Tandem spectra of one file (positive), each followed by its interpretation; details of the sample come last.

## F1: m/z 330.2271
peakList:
  116.1069: 100  # C6H14NO+
  330.2270: 41  # C17H32NO5+ (precursor)
  123.1167: 27  # C9H15+
  76.0756: 10  # C3H10NO+
  289.1045: 10
  81.0698: 7  # C6H9+
  115.0389: 5  # C5H7O3+
  84.0807: 4  # C5H10N+
  193.0494: 4
  142.1225: 4  # C8H16NO+ (C9H16O4 lost)
  181.0856: 3
  117.1102: 3
  133.0495: 2
Result: Likely formula C17H31NO5 ([M+H]+, ion C17H32NO5+). Likely class: Fatty Acyls. Retention 2.6 min.
Candidates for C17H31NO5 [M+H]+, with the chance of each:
- 0.09 COCCN1C(C)(C)CC(OC(=O)CCCC(=O)O)CC1(C)C (in silico)
- 0.06 COCCN1C(C)(C)CC(OC(=O)CCC(=O)OC)CC1(C)C (in silico)
- 0.85 none of these

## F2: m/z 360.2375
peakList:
  360.2375: 100  # C18H34NO6+ (precursor)
  146.1174: 56  # C7H16NO2+
  260.1491: 27  # C12H22NO5+ (C6H12O lost)
  102.0912: 20  # C5H12NO+
  123.1167: 18  # C9H15+
  220.1177: 14  # C9H18NO5+ (C9H16O lost)
  159.0651: 10  # C7H11O4+
  106.0861: 7  # C4H12NO2+
  81.0698: 7  # C6H9+
  275.0394: 5
  115.0388: 4  # C5H7O3+
  84.0807: 4  # C5H10N+
  181.0856: 3  # C10H13O3+ (C8H21NO3 lost)
  62.0603: 3  # C2H8NO+
  172.1328: 3  # C9H18NO2+ (C9H16O4 lost)
  147.1207: 3
  152.0564: 3
  88.0756: 3  # C4H10NO+
  261.1523: 2
  116.1067: 2
  319.0285: 2
  57.0701: 2
Result: Likely formula C18H33NO6 ([M+H]+, ion C18H34NO6+). Likely class: Fatty Acyls. Retention 2.6 min.
Candidates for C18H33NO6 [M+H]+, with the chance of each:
- 0.13 COC(=O)CCC(=O)OCCOCCN1C(C)(C)CC(O)CC1(C)C (in silico)
- 0.07 COC(=O)CCC(=O)OC1CC(C)(C)N(OCC(C)(C)O)C(C)(C)C1
- 0.80 none of these

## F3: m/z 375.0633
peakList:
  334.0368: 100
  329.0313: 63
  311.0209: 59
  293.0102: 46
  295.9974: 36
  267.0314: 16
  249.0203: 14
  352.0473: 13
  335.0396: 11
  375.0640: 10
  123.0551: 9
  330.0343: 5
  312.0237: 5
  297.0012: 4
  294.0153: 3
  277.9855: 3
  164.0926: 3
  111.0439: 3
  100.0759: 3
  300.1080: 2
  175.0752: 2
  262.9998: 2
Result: Unassigned. Retention 2.6 min.

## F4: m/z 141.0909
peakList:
  95.0854: 100  # C7H11+ (CH2O2 lost)
  85.0647: 35  # C5H9O+ (C3H4O lost)
  141.0908: 30  # C8H13O2+ (precursor)
  81.0698: 29  # C6H9+ (C2H4O2 lost)
  95.0491: 28  # C6H7O+ (C2H6O lost)
  67.0543: 26  # C5H7+ (C3H6O2 lost)
  123.0803: 20  # C8H11O+ (H2O lost)
  97.0647: 18  # C6H9O+ (C2H4O lost)
  113.0596: 14  # C6H9O2+ (C2H4 lost)
  113.9635: 9
  113.0959: 9  # C7H13O+ (CO lost)
  81.0334: 8  # C5H5O+ (C3H8O lost)
  123.0439: 7
  96.0886: 7
  117.9661: 6
  100.0392: 6
  71.0492: 6  # C4H7O+ (C4H6O lost)
  99.0803: 6  # C6H11O+ (C2H2O lost)
  55.0545: 6  # C4H7+ (C4H6O2 lost)
  79.0542: 6  # C6H7+ (C2H6O2 lost)
  118.9623: 6
  131.9742: 5
Result: Likely formula C8H12O2 ([M+H]+, ion C8H13O2+). Retention 2.6 min.

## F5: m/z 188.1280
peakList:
  170.1173: 100  # C9H16NO2+ (H2O lost)
  128.1069: 98  # C7H14NO+ (C2H4O2 lost)
  146.1173: 93  # C7H16NO2+ (C2H2O lost)
  129.0698: 90
  86.0963: 64  # C5H12N+ (C4H6O3 lost)
  125.0960: 44  # C8H13O+ (CH5NO2 lost)
  97.1011: 34  # C7H13+ (C2H5NO3 lost)
  131.0855: 34
  145.1010: 30
  107.0854: 27  # C8H11+ (CH7NO3 lost)
  72.0443: 27  # C3H6NO+ (C6H12O2 lost)
  137.0597: 24
  142.1226: 23  # C8H16NO+ (CH2O2 lost)
  69.0699: 23  # C5H9+ (C4H9NO3 lost)
  135.0803: 22  # C9H11O+ (2 H2O + NH3 lost)
  143.0855: 19
  153.0909: 18  # C9H13O2+ (H2O + NH3 lost)
  169.1005: 18
  165.9818: 17
  83.0854: 16  # C6H11+ (C3H7NO3 lost)
  130.0730: 15
  57.0701: 15  # C4H9+ (C5H9NO3 lost)
Result: Ion formula C9H18NO3+; adduct and structure open. Retention 2.6 min.

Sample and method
Source: Alternaria
Acquired on: Q Exactive
Time: 3 weeks
Method: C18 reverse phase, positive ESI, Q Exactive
Extract: ethyl acetate
Material: fungal culture extract
Project: Chemical and Genetic Fungal Diversity
